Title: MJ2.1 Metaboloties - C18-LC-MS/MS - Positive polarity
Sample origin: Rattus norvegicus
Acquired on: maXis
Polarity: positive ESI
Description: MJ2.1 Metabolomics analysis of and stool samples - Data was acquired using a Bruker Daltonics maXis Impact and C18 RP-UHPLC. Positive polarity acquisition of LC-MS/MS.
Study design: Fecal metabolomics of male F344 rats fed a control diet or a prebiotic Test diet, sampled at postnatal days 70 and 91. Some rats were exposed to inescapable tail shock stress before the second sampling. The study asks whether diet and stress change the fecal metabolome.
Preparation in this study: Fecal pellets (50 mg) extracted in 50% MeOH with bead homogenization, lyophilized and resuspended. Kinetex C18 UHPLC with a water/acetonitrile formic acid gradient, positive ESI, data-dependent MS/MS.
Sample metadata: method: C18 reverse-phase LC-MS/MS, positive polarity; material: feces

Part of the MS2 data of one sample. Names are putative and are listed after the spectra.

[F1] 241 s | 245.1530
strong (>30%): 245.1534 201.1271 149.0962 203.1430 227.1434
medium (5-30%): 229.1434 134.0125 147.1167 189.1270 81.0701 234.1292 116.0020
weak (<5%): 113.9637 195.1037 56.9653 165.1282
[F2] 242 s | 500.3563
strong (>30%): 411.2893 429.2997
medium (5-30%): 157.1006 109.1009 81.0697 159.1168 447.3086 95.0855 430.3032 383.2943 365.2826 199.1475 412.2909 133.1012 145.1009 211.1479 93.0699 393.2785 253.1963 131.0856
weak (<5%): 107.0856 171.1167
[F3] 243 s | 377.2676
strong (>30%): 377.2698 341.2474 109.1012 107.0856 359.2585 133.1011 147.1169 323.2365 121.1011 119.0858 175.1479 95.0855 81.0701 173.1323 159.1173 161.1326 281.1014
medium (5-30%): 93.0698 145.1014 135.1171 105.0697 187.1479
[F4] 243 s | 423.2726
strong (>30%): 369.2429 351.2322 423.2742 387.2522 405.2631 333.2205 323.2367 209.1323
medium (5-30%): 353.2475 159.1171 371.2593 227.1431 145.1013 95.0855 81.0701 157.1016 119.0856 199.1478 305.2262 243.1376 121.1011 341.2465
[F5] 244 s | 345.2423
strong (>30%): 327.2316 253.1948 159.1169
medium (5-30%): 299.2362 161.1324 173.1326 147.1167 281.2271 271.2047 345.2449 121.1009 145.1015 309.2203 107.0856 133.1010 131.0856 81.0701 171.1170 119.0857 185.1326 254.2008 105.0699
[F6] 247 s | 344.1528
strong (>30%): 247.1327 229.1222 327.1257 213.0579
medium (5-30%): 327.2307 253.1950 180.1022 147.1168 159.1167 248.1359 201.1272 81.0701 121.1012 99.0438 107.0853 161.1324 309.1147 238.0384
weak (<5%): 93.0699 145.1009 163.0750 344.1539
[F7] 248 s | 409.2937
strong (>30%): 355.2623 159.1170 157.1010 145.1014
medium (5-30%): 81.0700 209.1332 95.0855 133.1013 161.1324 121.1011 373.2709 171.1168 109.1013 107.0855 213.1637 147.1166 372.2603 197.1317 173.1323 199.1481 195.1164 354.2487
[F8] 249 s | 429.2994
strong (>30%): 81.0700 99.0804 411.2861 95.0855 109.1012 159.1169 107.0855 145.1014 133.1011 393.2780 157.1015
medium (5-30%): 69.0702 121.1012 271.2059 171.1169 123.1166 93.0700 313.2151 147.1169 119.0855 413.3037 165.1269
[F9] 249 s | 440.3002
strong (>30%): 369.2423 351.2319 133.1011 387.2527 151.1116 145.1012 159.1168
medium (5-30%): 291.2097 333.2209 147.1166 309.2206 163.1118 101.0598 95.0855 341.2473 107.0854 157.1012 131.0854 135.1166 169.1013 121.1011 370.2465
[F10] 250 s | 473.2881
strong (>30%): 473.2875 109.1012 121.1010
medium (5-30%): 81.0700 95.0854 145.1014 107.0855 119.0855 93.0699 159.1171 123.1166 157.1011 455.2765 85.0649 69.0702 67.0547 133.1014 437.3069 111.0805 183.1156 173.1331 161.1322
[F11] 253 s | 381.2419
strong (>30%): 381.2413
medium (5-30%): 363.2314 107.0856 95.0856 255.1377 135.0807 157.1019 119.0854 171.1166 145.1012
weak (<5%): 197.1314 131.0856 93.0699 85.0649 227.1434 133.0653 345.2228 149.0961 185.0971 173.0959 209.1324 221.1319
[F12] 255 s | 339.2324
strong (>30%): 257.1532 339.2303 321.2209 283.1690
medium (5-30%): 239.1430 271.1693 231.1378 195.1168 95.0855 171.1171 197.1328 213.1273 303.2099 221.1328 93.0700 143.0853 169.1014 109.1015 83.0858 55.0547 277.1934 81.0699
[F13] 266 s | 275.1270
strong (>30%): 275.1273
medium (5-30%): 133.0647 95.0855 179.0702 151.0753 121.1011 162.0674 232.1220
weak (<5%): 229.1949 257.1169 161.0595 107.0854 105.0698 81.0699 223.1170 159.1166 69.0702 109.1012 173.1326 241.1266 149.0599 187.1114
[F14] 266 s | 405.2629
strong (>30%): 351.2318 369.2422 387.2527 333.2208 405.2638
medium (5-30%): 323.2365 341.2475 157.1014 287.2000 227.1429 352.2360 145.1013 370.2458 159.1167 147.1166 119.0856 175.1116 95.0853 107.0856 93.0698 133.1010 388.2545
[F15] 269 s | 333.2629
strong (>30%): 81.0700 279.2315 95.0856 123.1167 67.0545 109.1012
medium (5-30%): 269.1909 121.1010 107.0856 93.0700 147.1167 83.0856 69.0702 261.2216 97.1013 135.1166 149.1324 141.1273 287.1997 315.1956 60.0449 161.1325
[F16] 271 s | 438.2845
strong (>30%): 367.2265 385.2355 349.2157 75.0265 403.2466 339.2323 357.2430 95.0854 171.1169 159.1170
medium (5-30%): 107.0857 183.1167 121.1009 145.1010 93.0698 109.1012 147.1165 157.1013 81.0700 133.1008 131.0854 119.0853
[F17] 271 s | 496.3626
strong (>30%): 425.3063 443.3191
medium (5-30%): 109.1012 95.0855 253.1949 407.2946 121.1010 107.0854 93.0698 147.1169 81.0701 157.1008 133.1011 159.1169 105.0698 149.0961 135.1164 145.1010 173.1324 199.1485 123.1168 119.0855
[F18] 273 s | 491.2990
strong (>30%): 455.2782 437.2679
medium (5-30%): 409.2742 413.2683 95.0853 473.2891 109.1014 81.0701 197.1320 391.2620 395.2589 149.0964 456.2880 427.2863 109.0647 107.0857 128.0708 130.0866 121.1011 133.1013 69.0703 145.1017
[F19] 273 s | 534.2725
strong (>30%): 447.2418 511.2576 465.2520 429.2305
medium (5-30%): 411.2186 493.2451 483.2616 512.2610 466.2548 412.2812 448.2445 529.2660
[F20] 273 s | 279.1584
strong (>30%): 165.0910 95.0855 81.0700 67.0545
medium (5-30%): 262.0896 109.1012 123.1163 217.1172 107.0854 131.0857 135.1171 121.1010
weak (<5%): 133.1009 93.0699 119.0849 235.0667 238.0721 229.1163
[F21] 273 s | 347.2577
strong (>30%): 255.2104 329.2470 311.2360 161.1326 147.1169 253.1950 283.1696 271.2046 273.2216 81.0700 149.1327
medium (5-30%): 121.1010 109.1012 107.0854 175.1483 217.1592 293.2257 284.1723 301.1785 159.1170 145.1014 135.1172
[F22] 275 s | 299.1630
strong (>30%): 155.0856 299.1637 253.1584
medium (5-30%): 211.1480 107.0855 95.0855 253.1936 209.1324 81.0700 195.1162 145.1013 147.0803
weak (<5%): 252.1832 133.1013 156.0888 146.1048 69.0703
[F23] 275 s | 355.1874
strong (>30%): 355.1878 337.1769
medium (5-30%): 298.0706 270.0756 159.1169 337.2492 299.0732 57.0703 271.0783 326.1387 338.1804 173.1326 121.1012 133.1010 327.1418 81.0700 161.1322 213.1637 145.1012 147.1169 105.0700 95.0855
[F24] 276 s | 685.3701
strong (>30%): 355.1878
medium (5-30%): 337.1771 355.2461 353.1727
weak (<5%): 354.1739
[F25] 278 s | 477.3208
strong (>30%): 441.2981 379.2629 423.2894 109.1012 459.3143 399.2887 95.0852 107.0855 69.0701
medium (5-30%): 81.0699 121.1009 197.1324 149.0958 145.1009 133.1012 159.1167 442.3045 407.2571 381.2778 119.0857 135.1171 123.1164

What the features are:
F1 (245.1530): Composition C16H21O2+; not identified further. Confidence 0.98.
Assigned peaks: m/z 81.0701 C6H9+ (C10H12O2 lost) | m/z 147.1167 C11H15+ (C5H6O2 lost) | m/z 149.0962 C10H13O+ (C6H8O lost) | m/z 165.1282 C11H17O+ (C5H4O lost) | m/z 189.1270 C13H17O+ (C3H4O lost) | m/z 201.1271 C14H17O+ (C2H4O lost) | m/z 203.1430 C14H19O+ (C2H2O lost) | m/z 227.1434 C16H19O+ (H2O lost) | m/z 245.1534 precursor
F2 (500.3563): C27H50NO7+; most likely C27H46O7 as [M+NH4]+. No structure assigned. Likely class: Steroids and steroid derivatives. Confidence 0.96.
Assigned peaks: m/z 81.0697 C6H9+ | m/z 93.0699 C7H9+ | m/z 95.0855 C7H11+ | m/z 107.0856 C8H11+ | m/z 109.1009 C8H13+ | m/z 131.0856 C10H11+ | m/z 133.1012 C10H13+ | m/z 145.1009 C11H13+ | m/z 157.1006 C12H13+ | m/z 159.1168 C12H15+ | m/z 171.1167 C13H15+ | m/z 199.1475 C15H19+ | m/z 211.1479 C16H19+ | m/z 365.2826 C26H37O+ (CH13NO6 lost) | m/z 383.2943 C26H39O2+ (CH11NO5 lost) | m/z 411.2893 C27H39O3+ (H11NO4 lost) | m/z 429.2997 C27H41O4+ (H9NO3 lost) | m/z 447.3086 C27H43O5+ (2 H2O + NH3 lost)
F3 (377.2676): Level 3: related to the [M+H-H2O]+ ion of Deoxycholic acid, CC(CCC(=O)O)C1CCC2C3CCC4CC(O)CCC4(C)C3CC(O)C12C, with +O -CH2 (+1.9793 Da). That gives C23H37O4+. The link is tentative.
Assigned peaks: m/z 81.0701 C6H9+ | m/z 93.0698 C7H9+ | m/z 95.0855 C7H11+ | m/z 105.0697 C8H9+ | m/z 107.0856 C8H11+ | m/z 109.1012 C8H13+ | m/z 119.0858 C9H11+ | m/z 121.1011 C9H13+ | m/z 133.1011 C10H13+ | m/z 135.1171 C10H15+ | m/z 145.1014 C11H13+ | m/z 147.1169 C11H15+ | m/z 159.1173 C12H15+ | m/z 161.1326 C12H17+ | m/z 173.1323 C13H17+ | m/z 175.1479 C13H19+ | m/z 187.1479 C14H19+ (C9H18O4 lost) | m/z 323.2365 C23H31O+ (3 H2O lost) | m/z 341.2474 C23H33O2+ (2 H2O lost) | m/z 359.2585 C23H35O3+ (H2O lost) | m/z 377.2698 precursor
F4 (423.2726): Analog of 3-alpha-7-beta-12-keto (CC(CCC(=O)O)C1CCC2C3C(O)CC4CC(O)CCC4(C)C3CC(=O)C12C); mass difference +15.9949, +O. That gives C24H38O6 ([M+H]+). The link is tentative.
Assigned peaks: m/z 81.0701 C6H9+ | m/z 95.0855 C7H11+ | m/z 119.0856 C9H11+ | m/z 121.1011 C9H13+ | m/z 145.1013 C11H13+ | m/z 157.1016 C12H13+ | m/z 159.1171 C12H15+ | m/z 199.1478 C15H19+ | m/z 209.1323 C16H17+ | m/z 227.1431 C16H19O+ (C8H20O5 lost) | m/z 323.2367 C23H31O+ (CH8O5 lost) | m/z 333.2205 C24H29O+ (H10O5 lost) | m/z 341.2465 C23H33O2+ (CH6O4 lost) | m/z 351.2322 C24H31O2+ (H8O4 lost) | m/z 369.2429 C24H33O3+ (3 H2O lost) | m/z 387.2522 C24H35O4+ (2 H2O lost) | m/z 405.2631 C24H37O5+ (H2O lost) | m/z 423.2742 precursor
F5 (345.2423): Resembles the [M+H-H2O]+ spectrum of a known compound (CC1(C(=O)O)CCCC2(C)C1CCC13CC(CCC21)C1(CO)OC31, m/z 317.2111); the precursor differs by +C2H4. Ion formula C22H33O3+. Treat the relationship as a lead only.
Assigned peaks: m/z 81.0701 C6H9+ | m/z 105.0699 C8H9+ | m/z 107.0856 C8H11+ | m/z 119.0857 C9H11+ | m/z 121.1009 C9H13+ | m/z 131.0856 C10H11+ | m/z 133.1010 C10H13+ | m/z 145.1015 C11H13+ | m/z 147.1167 C11H15+ (C11H18O3 lost) | m/z 159.1169 C12H15+ (C10H18O3 lost) | m/z 161.1324 C12H17+ (C10H16O3 lost) | m/z 171.1170 C13H15+ (C9H18O3 lost) | m/z 173.1326 C13H17+ (C9H16O3 lost) | m/z 185.1326 C14H17+ (C8H16O3 lost) | m/z 253.1948 C19H25+ (C3H8O3 lost) | m/z 271.2047 C19H27O+ (C3H6O2 lost) | m/z 281.2271 C21H29+ (CH2O2 + H2O lost) | m/z 299.2362 C21H31O+ (CH2O2 lost) | m/z 309.2203 C22H29O+ (2 H2O lost) | m/z 327.2316 C22H31O2+ (H2O lost) | m/z 345.2449 precursor
F6 (344.1528): C16H26NO5S+; most likely C16H22O5S as [M+NH4]+. No structure assigned.
Assigned peaks: m/z 81.0701 C6H9+ | m/z 93.0699 C7H9+ | m/z 99.0438 C5H7O2+ | m/z 107.0853 C8H11+ | m/z 121.1012 C9H13+ | m/z 145.1009 C11H13+ (C5H13NO5S lost) | m/z 147.1168 C11H15+ (C5H11NO5S lost) | m/z 159.1167 C12H15+ (C4H11NO5S lost) | m/z 161.1324 C12H17+ (C4H9NO5S lost) | m/z 163.0750 C10H11O2+ (C6H15NO3S lost) | m/z 180.1022 C10H14NO2+ (C6H12O3S lost) | m/z 201.1272 C14H17O+ (C2H9NO4S lost) | m/z 213.0579 C10H13O3S+ (C6H13NO2 lost) | m/z 229.1222 C15H17O2+ (CH9NO3S lost) | m/z 247.1327 C15H19O3+ (CH7NO2S lost) | m/z 309.1147 C16H21O4S+ (H2O + NH3 lost) | m/z 327.1257 C16H23O5S+ (NH3 lost) | m/z 344.1539 precursor
F7 (409.2937): Formula C24H40O5, ion [M+H]+. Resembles cholic acid (C12CCC(C(C)CCC(=O)O)C1(C)C(O)CC1C2C(O)CC2CC(O)CCC21C) but not peak for peak; possibly an isomer. The isomer Muricholic acid (CC(CCC(=O)O)C1CCC2C3C(O)C(O)C4CC(O)CCC4(C)C3CCC12C) fits about as well. Compound class: Steroids and steroid derivatives.
Assigned peaks: m/z 81.0700 C6H9+ | m/z 95.0855 C7H11+ | m/z 107.0855 C8H11+ | m/z 109.1013 C8H13+ | m/z 121.1011 C9H13+ | m/z 133.1013 C10H13+ | m/z 145.1014 C11H13+ | m/z 147.1166 C11H15+ | m/z 157.1010 C12H13+ | m/z 159.1170 C12H15+ | m/z 161.1324 C12H17+ | m/z 171.1168 C13H15+ | m/z 173.1323 C13H17+ | m/z 199.1481 C15H19+ | m/z 209.1332 C16H17+ | m/z 213.1637 C16H21+ (C8H20O5 lost) | m/z 355.2623 C24H35O2+ (3 H2O lost)
F8 (429.2994): Composition C27H41O4+; not identified further. Confidence 1.00.
Assigned peaks: m/z 69.0702 C5H9+ | m/z 81.0700 C6H9+ | m/z 93.0700 C7H9+ | m/z 95.0855 C7H11+ | m/z 99.0804 C6H11O+ | m/z 107.0855 C8H11+ | m/z 109.1012 C8H13+ | m/z 119.0855 C9H11+ | m/z 121.1012 C9H13+ | m/z 123.1166 C9H15+ | m/z 133.1011 C10H13+ | m/z 145.1014 C11H13+ | m/z 147.1169 C11H15+ | m/z 157.1015 C12H13+ | m/z 159.1169 C12H15+ | m/z 165.1269 C11H17O+ | m/z 171.1169 C13H15+ | m/z 271.2059 C19H27O+ (C8H14O3 lost) | m/z 313.2151 C21H29O2+ (C6H12O2 lost) | m/z 393.2780 C27H37O2+ (2 H2O lost)
F9 (440.3002): C24H42NO6+; most likely C24H38O6 as [M+NH4]+. No structure assigned. Confidence 0.98.
Assigned peaks: m/z 95.0855 C7H11+ | m/z 101.0598 C5H9O2+ | m/z 107.0854 C8H11+ | m/z 121.1011 C9H13+ | m/z 131.0854 C10H11+ | m/z 133.1011 C10H13+ | m/z 135.1166 C10H15+ | m/z 145.1012 C11H13+ | m/z 147.1166 C11H15+ | m/z 151.1116 C10H15O+ | m/z 157.1012 C12H13+ | m/z 159.1168 C12H15+ | m/z 163.1118 C11H15O+ | m/z 169.1013 C13H13+ | m/z 291.2097 C22H27+ (C2H15NO6 lost) | m/z 309.2206 C22H29O+ (C2H13NO5 lost) | m/z 341.2473 C23H33O2+ (CH9NO4 lost) | m/z 351.2319 C24H31O2+ (H11NO4 lost) | m/z 369.2423 C24H33O3+ (H9NO3 lost) | m/z 387.2527 C24H35O4+ (2 H2O + NH3 lost)
F10 (473.2881): Level 4: C26H42O6 | [M+Na]+.
Assigned peaks: m/z 67.0547 C5H7+ | m/z 69.0702 C5H9+ | m/z 81.0700 C6H9+ | m/z 85.0649 C5H9O+ | m/z 93.0699 C7H9+ | m/z 95.0854 C7H11+ | m/z 107.0855 C8H11+ | m/z 109.1012 C8H13+ | m/z 111.0805 C7H11O+ | m/z 119.0855 C9H11+ | m/z 121.1010 C9H13+ | m/z 123.1166 C9H15+ | m/z 133.1014 C10H13+ | m/z 145.1014 C11H13+ | m/z 157.1011 C12H13+ | m/z 159.1171 C12H15+ | m/z 161.1322 C12H17+ | m/z 173.1331 C13H17+ | m/z 455.2765 C26H40NaO5+ (H2O lost) | m/z 473.2875 precursor
F11 (381.2419): Composition C25H33O3+; not identified further. Confidence 0.99.
Assigned peaks: m/z 85.0649 C5H9O+ | m/z 93.0699 C7H9+ | m/z 95.0856 C7H11+ | m/z 107.0856 C8H11+ | m/z 119.0854 C9H11+ | m/z 131.0856 C10H11+ | m/z 133.0653 C9H9O+ | m/z 135.0807 C9H11O+ | m/z 145.1012 C11H13+ | m/z 149.0961 C10H13O+ | m/z 157.1019 C12H13+ | m/z 171.1166 C13H15+ | m/z 173.0959 C12H13O+ | m/z 197.1314 C15H17+ (C10H16O3 lost) | m/z 209.1324 C16H17+ (C9H16O3 lost) | m/z 221.1319 C17H17+ (C8H16O3 lost) | m/z 227.1434 C16H19O+ (C9H14O2 lost) | m/z 255.1377 C17H19O2+ (C8H14O lost) | m/z 363.2314 C25H31O2+ (H2O lost) | m/z 381.2413 precursor
F12 (339.2324): Ion formula probably C23H31O2+.
Assigned peaks: m/z 55.0547 C4H7+ | m/z 81.0699 C6H9+ | m/z 83.0858 C6H11+ | m/z 93.0700 C7H9+ | m/z 95.0855 C7H11+ | m/z 109.1015 C8H13+ | m/z 143.0853 C11H11+ (C12H20O2 lost) | m/z 169.1014 C13H13+ (C10H18O2 lost) | m/z 171.1171 C13H15+ (C10H16O2 lost) | m/z 195.1168 C15H15+ (C8H16O2 lost) | m/z 197.1328 C15H17+ (C8H14O2 lost) | m/z 213.1273 C15H17O+ (C8H14O lost) | m/z 221.1328 C17H17+ (C6H14O2 lost) | m/z 231.1378 C15H19O2+ (C8H12 lost) | m/z 239.1430 C17H19O+ (C6H12O lost) | m/z 257.1532 C17H21O2+ (C6H10 lost) | m/z 271.1693 C18H23O2+ (C5H8 lost) | m/z 283.1690 C19H23O2+ (C4H8 lost) | m/z 303.2099 C23H27+ (2 H2O lost) | m/z 321.2209 C23H29O+ (H2O lost) | m/z 339.2303 precursor
F13 (275.1270): Composition C16H19O4+; not identified further.
Assigned peaks: m/z 69.0702 C5H9+ | m/z 81.0699 C6H9+ (C10H10O4 lost) | m/z 95.0855 C7H11+ (C9H8O4 lost) | m/z 105.0698 C8H9+ (C8H10O4 lost) | m/z 107.0854 C8H11+ (C8H8O4 lost) | m/z 109.1012 C8H13+ (C8H6O4 lost) | m/z 121.1011 C9H13+ (C7H6O4 lost) | m/z 133.0647 C9H9O+ (C7H10O3 lost) | m/z 149.0599 C9H9O2+ (C7H10O2 lost) | m/z 151.0753 C9H11O2+ (C7H8O2 lost) | m/z 159.1166 C12H15+ (C4H4O4 lost) | m/z 161.0595 C10H9O2+ (C6H10O2 lost) | m/z 162.0674 C10H10O2+• | m/z 173.1326 C13H17+ (C3H2O4 lost) | m/z 179.0702 C10H11O3+ (C6H8O lost) | m/z 187.1114 C13H15O+ (C3H4O3 lost) | m/z 257.1169 C16H17O3+ (H2O lost) | m/z 275.1273 precursor
F14 (405.2629): C24H37O5+; most likely C24H36O5 as [M+H]+. No structure assigned. Likely class: Steroids and steroid derivatives.
Assigned peaks: m/z 93.0698 C7H9+ | m/z 95.0853 C7H11+ | m/z 107.0856 C8H11+ | m/z 119.0856 C9H11+ | m/z 133.1010 C10H13+ | m/z 145.1013 C11H13+ | m/z 147.1166 C11H15+ | m/z 157.1014 C12H13+ | m/z 159.1167 C12H15+ | m/z 175.1116 C12H15O+ | m/z 227.1429 C16H19O+ (C8H18O4 lost) | m/z 287.2000 C19H27O2+ (C5H10O3 lost) | m/z 323.2365 C23H31O+ (CH6O4 lost) | m/z 333.2208 C24H29O+ (H8O4 lost) | m/z 341.2475 C23H33O2+ (CH2O2 + H2O lost) | m/z 351.2318 C24H31O2+ (3 H2O lost) | m/z 369.2422 C24H33O3+ (2 H2O lost) | m/z 387.2527 C24H35O4+ (H2O lost) | m/z 405.2638 precursor
Chance of each structure for C24H36O5 [M+H]+: 12alpha-hydroxy-3,7-diketocholanic acid, CC(CCC(=O)O)C1CCC2C3C(=O)CC4CC(=O)CCC4(C)C3CC(O)C12C: 0.15 | 3alpha,12alpha-Dihydroxy-6-oxo-5beta-chol-7-en-24-oic Acid, CC(CCC(=O)O)C1CCC2C3=CC(=O)C4CC(O)CCC4(C)C3CC(O)C21C: 0.09 | 6,7-diketolithocholic acid, CC(CCC(=O)O)C1CCC2C3C(=O)C(=O)C4CC(O)CCC4(C)C3CCC12C: 0.04 | 3alpha-Hydroxy-1,7-dioxo-5beta-cholan-24-oic Acid, CC(CCC(=O)O)C1CCC2C3C(=O)CC4CC(O)CC(=O)C4(C)C3CCC12C: 0.04 | 2beta,3beta-Dihydroxy-6-oxo-5alpha-chol-7-en-24-oic acid, CC(CCC(=O)O)C1CCC2C3=CC(=O)C4CC(O)C(O)CC4(C)C3CCC21C: 0.03 | other: 0.65
F15 (333.2629): C18H37O5+; most likely C18H36O5 as [M+H]+. No structure assigned. Likely class: Fatty Acyls. Confidence 0.97.
Assigned peaks: m/z 67.0545 C5H7+ | m/z 69.0702 C5H9+ | m/z 81.0700 C6H9+ | m/z 83.0856 C6H11+ | m/z 93.0700 C7H9+ | m/z 95.0856 C7H11+ | m/z 97.1013 C7H13+ | m/z 107.0856 C8H11+ | m/z 109.1012 C8H13+ | m/z 121.1010 C9H13+ | m/z 123.1167 C9H15+ | m/z 135.1166 C10H15+ (C8H22O5 lost) | m/z 141.1273 C9H17O+ (C9H20O4 lost) | m/z 147.1167 C11H15+ (C7H22O5 lost) | m/z 149.1324 C11H17+ (C7H20O5 lost) | m/z 161.1325 C12H17+ (C6H20O5 lost) | m/z 261.2216 C18H29O+ (H8O4 lost) | m/z 279.2315 C18H31O2+ (3 H2O lost)
F16 (438.2845): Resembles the [M+NH4]+ spectrum of Dehydrocholic acid (CC(CCC(=O)O)C1CCC2C3C(=O)CC4CC(=O)CCC4(C)C3CC(=O)C12C, m/z 420.2744); the precursor differs by +H2O. That gives C24H40NO6+. The formula is firmer than the structure.
Assigned peaks: m/z 81.0700 C6H9+ | m/z 93.0698 C7H9+ | m/z 95.0854 C7H11+ | m/z 107.0857 C8H11+ | m/z 119.0853 C9H11+ | m/z 131.0854 C10H11+ | m/z 145.1010 C11H13+ | m/z 147.1165 C11H15+ | m/z 157.1013 C12H13+ | m/z 159.1170 C12H15+ | m/z 171.1169 C13H15+ | m/z 183.1167 C14H15+ | m/z 339.2323 C23H31O2+ (CH9NO4 lost) | m/z 349.2157 C24H29O2+ (H11NO4 lost) | m/z 357.2430 C23H33O3+ (CH7NO3 lost) | m/z 367.2265 C24H31O3+ (H9NO3 lost) | m/z 385.2355 C24H33O4+ (2 H2O + NH3 lost) | m/z 403.2466 C24H35O5+ (H2O + NH3 lost)
F17 (496.3626): C28H50NO6+; most likely C28H46O6 as [M+NH4]+. No structure assigned. Likely class: Steroids and steroid derivatives.
Assigned peaks: m/z 81.0701 C6H9+ | m/z 93.0698 C7H9+ | m/z 95.0855 C7H11+ | m/z 105.0698 C8H9+ | m/z 107.0854 C8H11+ | m/z 109.1012 C8H13+ | m/z 119.0855 C9H11+ | m/z 121.1010 C9H13+ | m/z 123.1168 C9H15+ | m/z 133.1011 C10H13+ | m/z 135.1164 C10H15+ | m/z 145.1010 C11H13+ | m/z 147.1169 C11H15+ | m/z 149.0961 C10H13O+ | m/z 157.1008 C12H13+ | m/z 159.1169 C12H15+ | m/z 173.1324 C13H17+ | m/z 199.1485 C15H19+ | m/z 253.1949 C19H25+ | m/z 407.2946 C28H39O2+ (H11NO4 lost) | m/z 425.3063 C28H41O3+ (H9NO3 lost)
Chance of each structure for C28H46O6 [M+NH4]+: CC(CC=CC(CO)CC(=O)O)C1CCC2C3C(O)CC4CC(O)CCC4(C)C3CC(O)C12C: 0.14 | CCC1C(O)C2C(CC(O)C3(C)C(C(C)CC4(C(=O)O)CC4O)CCC23)C2(C)CCC(O)CC12: 0.06 | other: 0.80
F18 (491.2990): Ion formula probably C28H43O7+. Confidence 0.53.
Assigned peaks: m/z 69.0703 C5H9+ | m/z 81.0701 C6H9+ | m/z 95.0853 C7H11+ | m/z 107.0857 C8H11+ | m/z 109.0647 C7H9O+ | m/z 109.1014 C8H13+ | m/z 121.1011 C9H13+ | m/z 133.1013 C10H13+ | m/z 145.1017 C11H13+ | m/z 149.0964 C10H13O+ | m/z 197.1320 C15H17+ | m/z 391.2620 C27H35O2+ (CH8O5 lost) | m/z 395.2589 C26H35O3+ (C2H8O4 lost) | m/z 409.2742 C27H37O3+ (CH6O4 lost) | m/z 413.2683 C26H37O4+ (C2H6O3 lost) | m/z 437.2679 C28H37O4+ (3 H2O lost) | m/z 455.2782 C28H39O5+ (2 H2O lost) | m/z 456.2880 C28H40O5+• | m/z 473.2891 C28H41O6+ (H2O lost)
F19 (534.2725): No annotation.
F20 (279.1584): Composition C16H23O4+; not identified further. Possibly formed in the source. Confidence 1.00.
Assigned peaks: m/z 67.0545 C5H7+ | m/z 81.0700 C6H9+ (C10H14O4 lost) | m/z 93.0699 C7H9+ (C9H14O4 lost) | m/z 95.0855 C7H11+ (C9H12O4 lost) | m/z 107.0854 C8H11+ (C8H12O4 lost) | m/z 109.1012 C8H13+ (C8H10O4 lost) | m/z 119.0849 C9H11+ (C7H12O4 lost) | m/z 121.1010 C9H13+ (C7H10O4 lost) | m/z 123.1163 C9H15+ (C7H8O4 lost) | m/z 131.0857 C10H11+ (C6H12O4 lost) | m/z 133.1009 C10H13+ (C6H10O4 lost) | m/z 135.1171 C10H15+ (C6H8O4 lost) | m/z 165.0910 C10H13O2+ (C6H10O2 lost)
F21 (347.2577): Composition C22H35O3+; not identified further. Likely class: Steroids and steroid derivatives. Confidence 1.00.
Assigned peaks: m/z 81.0700 C6H9+ | m/z 107.0854 C8H11+ | m/z 109.1012 C8H13+ | m/z 121.1010 C9H13+ | m/z 135.1172 C10H15+ | m/z 145.1014 C11H13+ | m/z 147.1169 C11H15+ | m/z 149.1327 C11H17+ (C11H18O3 lost) | m/z 159.1170 C12H15+ (C10H20O3 lost) | m/z 161.1326 C12H17+ (C10H18O3 lost) | m/z 175.1483 C13H19+ (C9H16O3 lost) | m/z 217.1592 C15H21O+ (C7H14O2 lost) | m/z 253.1950 C19H25+ (C3H10O3 lost) | m/z 255.2104 C19H27+ (C3H8O3 lost) | m/z 271.2046 C19H27O+ (C3H8O2 lost) | m/z 273.2216 C19H29O+ (C3H6O2 lost) | m/z 293.2257 C22H29+ (3 H2O lost) | m/z 311.2360 C22H31O+ (2 H2O lost) | m/z 329.2470 C22H33O2+ (H2O lost)
Chance of each structure: CC1C(=O)OC2CC3C4CCC5CC(O)CCC5(C)C4CCC3(C)C21 as [M+H]+: 0.13 | Dinordeoxycholic acid, CC(C(=O)O)C1CCC2C3CCC4CC(O)CCC4(C)C3CC(O)C12C as [M+H-H2O]+: 0.06 | Bis-nor-chenodeoxycholic-acid, CC(C(=O)O)C1CCC2C3C(O)CC4CC(O)CCC4(C)C3CCC12C as [M+H-H2O]+: 0.04 | other: 0.77
F22 (299.1630): Composition C19H23O3+; not identified further. Confidence 1.00.
Assigned peaks: m/z 69.0703 C5H9+ | m/z 81.0700 C6H9+ | m/z 95.0855 C7H11+ | m/z 107.0855 C8H11+ (C11H12O3 lost) | m/z 133.1013 C10H13+ (C9H10O3 lost) | m/z 145.1013 C11H13+ (C8H10O3 lost) | m/z 147.0803 C10H11O+ (C9H12O2 lost) | m/z 155.0856 C12H11+ (C7H12O3 lost) | m/z 195.1162 C15H15+ (C4H8O3 lost) | m/z 209.1324 C16H17+ (C3H6O3 lost) | m/z 211.1480 C16H19+ (C3H4O3 lost) | m/z 253.1584 C18H21O+ (CH2O2 lost) | m/z 299.1637 precursor
Chance of each structure for C19H22O3 [M+H]+: CC(=O)c1ccc2c(c1)C1C(=O)OCC3(C)CCCC2(C)C13: 0.07 | CC(C)c1ccc2c(c1)C(=O)CC1C3(C)CCCC21OC3=O: 0.04 | other: 0.89
F23 (355.1874): C20H28NaO4+; most likely C20H28O4 as [M+Na]+. No structure assigned. Confidence 0.90.
Assigned peaks: m/z 57.0703 C4H9+ | m/z 81.0700 C6H9+ | m/z 95.0855 C7H11+ | m/z 105.0700 C8H9+ | m/z 121.1012 C9H13+ | m/z 133.1010 C10H13+ | m/z 145.1012 C11H13+ | m/z 147.1169 C11H15+ | m/z 159.1169 C12H15+ (C8H13NaO4 lost) | m/z 161.1322 C12H17+ (C8H11NaO4 lost) | m/z 173.1326 C13H17+ (C7H11NaO4 lost) | m/z 213.1637 C16H21+ (C4H7NaO4 lost) | m/z 337.1769 C20H26NaO3+ (H2O lost) | m/z 355.1878 precursor
F24 (685.3701): Unknown.
F25 (477.3208): Composition C28H45O6+; not identified further. Confidence 0.99.
Assigned peaks: m/z 69.0701 C5H9+ | m/z 81.0699 C6H9+ | m/z 95.0852 C7H11+ | m/z 107.0855 C8H11+ | m/z 109.1012 C8H13+ | m/z 119.0857 C9H11+ | m/z 121.1009 C9H13+ | m/z 123.1164 C9H15+ | m/z 133.1012 C10H13+ | m/z 135.1171 C10H15+ | m/z 145.1009 C11H13+ | m/z 149.0958 C10H13O+ | m/z 159.1167 C12H15+ | m/z 197.1324 C15H17+ | m/z 379.2629 C26H35O2+ (C2H10O4 lost) | m/z 381.2778 C26H37O2+ (C2H8O4 lost) | m/z 399.2887 C26H39O3+ (C2H6O3 lost) | m/z 407.2571 C27H35O3+ (CH10O3 lost) | m/z 423.2894 C28H39O3+ (3 H2O lost) | m/z 441.2981 C28H41O4+ (2 H2O lost)
